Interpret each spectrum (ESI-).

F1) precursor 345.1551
tall (over 25%): 59.0138 [C2H3O2-] | medium (5 to 25%): 52.0261 87.0086 [C3H3O3-] 113.0610 [C6H9O2-] 125.0622 225.0103 259.1486 345.1558 [C16H25O8- (precursor)]
Annotation?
Composition C16H25O8-; not identified further. tR 53 s. Collision energy 30.

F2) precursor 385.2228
tall (over 25%): 59.0138 [C2H3O2-] | medium (5 to 25%): 72.9930 [C2HO3-] 113.0608 [C6H9O2-]
Best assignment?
Composition C20H33O7-; not identified further. tR 54 s. Collision energy 30.

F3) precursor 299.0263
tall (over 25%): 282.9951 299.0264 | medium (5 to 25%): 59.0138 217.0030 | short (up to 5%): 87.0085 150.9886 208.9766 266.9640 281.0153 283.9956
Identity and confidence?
Not annotated. tR 55 s. Collision energy 30.

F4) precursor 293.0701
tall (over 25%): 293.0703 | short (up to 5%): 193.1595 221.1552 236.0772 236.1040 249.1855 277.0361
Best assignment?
Unknown. tR 55 s. Collision energy 30.

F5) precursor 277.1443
tall (over 25%): 59.0139 [C2H3O2-] 205.1599 [C14H21O- (C2O3 lost)] 217.1096 233.1551 [C15H21O2- (CO2 lost)] 277.1444 [C16H21O4- (precursor)] | medium (5 to 25%): 75.8789
Best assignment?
C16H21O4-; most likely C16H22O4 as [M-H]-. No structure assigned. tR 55 s. Collision energy 30.
Candidates for C16H22O4 [M-H]-, with the chance of each: CC1(C)CCCC2(C)C3C(=CCC12)C(=O)OC3OC=O: 0.11; Octyl hydrogen phthalate, CCCCCCCCOC(=O)c1ccccc1C(=O)O: 0.03; CC1=C(C(=O)C(=O)O)C(C)(C=O)CC2CC(C)(C)CC12: 0.03; something else: 0.83

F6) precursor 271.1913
tall (over 25%): 59.0139 [C2H3O2-] 87.0086 [C3H3O3-] 97.0660 [C6H9O-] 271.1915 [C15H27O4- (precursor)] | medium (5 to 25%): 69.9813
Identity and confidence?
Composition C15H27O4-; not identified further. tR 55 s. Collision energy 30.

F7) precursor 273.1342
tall (over 25%): 59.0138 [C2H3O2-] 87.0089 [C3H3O3-] 213.0772 [C10H13O5- (C3H8O lost)] 273.1348 [C13H21O6- (precursor)] | medium (5 to 25%): 111.0085 [C5H3O3-] 112.1257 169.0857
What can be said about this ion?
Composition C13H21O6-; not identified further. tR 55 s. Collision energy 30.

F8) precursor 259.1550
tall (over 25%): 57.0345 [C3H5O-] 59.0139 [C2H3O2-] 87.0085 [C3H3O3-] 99.0452 [C5H7O2-] 259.1527 [C13H23O5- (precursor)] | medium (5 to 25%): 73.0297 [C3H5O2-] 111.0823 [C7H11O-]
What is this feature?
Composition C13H23O5-; not identified further. tR 55 s. Collision energy 30.

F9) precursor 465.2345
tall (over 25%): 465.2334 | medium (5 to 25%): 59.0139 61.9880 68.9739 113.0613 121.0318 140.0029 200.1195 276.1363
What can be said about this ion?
Not annotated. tR 55 s. Collision energy 30.

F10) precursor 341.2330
tall (over 25%): 59.0139 [C2H3O2-] 341.2345 [C19H33O5- (precursor)] | medium (5 to 25%): 76.0635 246.0126
What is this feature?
Composition C19H33O5-; not identified further. tR 56 s. Collision energy 30.

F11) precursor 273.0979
tall (over 25%): 59.0138 [C2H3O2-] 87.0086 [C3H3O3-] 169.0863 [C9H13O3-] 213.0765 [C10H13O5- (C2H4O2 lost)] 273.0984 [C12H17O7- (precursor)] | medium (5 to 25%): 88.8762
Identity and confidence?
Composition C12H17O7-; not identified further. tR 56 s. Collision energy 30.

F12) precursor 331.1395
tall (over 25%): 59.0137 [C2H3O2-] | medium (5 to 25%): 53.0151 188.1523 249.1533 271.1174
Which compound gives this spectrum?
Composition C15H23O8-; not identified further. tR 57 s. Collision energy 30.

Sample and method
Species: Caenorhabditis elegans
Instrument: Thermo Orbitrap ID-X Tribrid
Sample: time: day 1 adult; method: negative mode lipidomics, C18; material: whole worms (day 1 adults); medium: NGM plates with OP50, 51 mM NaCl; genotype: osm-8(dr170) mutant; chromatography: Reversed phase; Thermo Accucore Vanquish C18+ UHPLC (100 x 2.1mm, 1.5um)
Study: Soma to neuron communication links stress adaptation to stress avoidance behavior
